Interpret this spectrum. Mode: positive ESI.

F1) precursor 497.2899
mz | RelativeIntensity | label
180.099 | 100 | 
144.078 | 82 | 
337.189 | 49 | C21H25N2O2+ (loss of C10H12N2)
130.063 | 31 | C4H8N3O2+
338.191 | 31 | C25H24N+ (loss of C6H13N3O2)
181.102 | 25 | 
159.090 | 23 | 
156.078 | 20 | 
145.082 | 17 | 
319.177 | 16 | C21H23N2O+ (loss of C10H14N2O)
306.153 | 15 | 
182.109 | 15 | 
222.124 | 15 | C11H16N3O2+
150.088 | 15 | 
170.094 | 15 | C7H12N3O2+
449.222 | 15 | 
305.161 | 14 | 
450.223 | 13 | 
246.125 | 11 | C13H16N3O2+
206.112 | 10 | 
274.121 | 9 | C19H16NO+
320.179 | 9 | 
158.093 | 9 | C6H12N3O2+
280.133 | 9 | C18H18NO2+
194.101 | 8 | 
311.173 | 8 | C19H23N2O2+ (loss of C12H14N2)
122.093 | 8 | C3H12N3O2+
168.079 | 8 | C12H10N+
[M+H]+ of Ceridimine (C31H36N4O2); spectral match. CC=C1CN(C)C2Cc3c([nH]c4ccccc34)C(c3ccc4c(CCN)c[nH]c4c3)CC1C2C(=O)OC.

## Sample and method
Sample metadata: extract: methanol; material: standard: Ceridimine; run type: standard; method: Agilent 6530 ESI-Q-TOF positive mode, C18, MS/MS 30/50/70 eV
Project: MetaboLights MTBLS142 - GNPS Collected tandem mass spectrometry data on monoterpene indole alkaloids from natural product chemistry research
MassIVE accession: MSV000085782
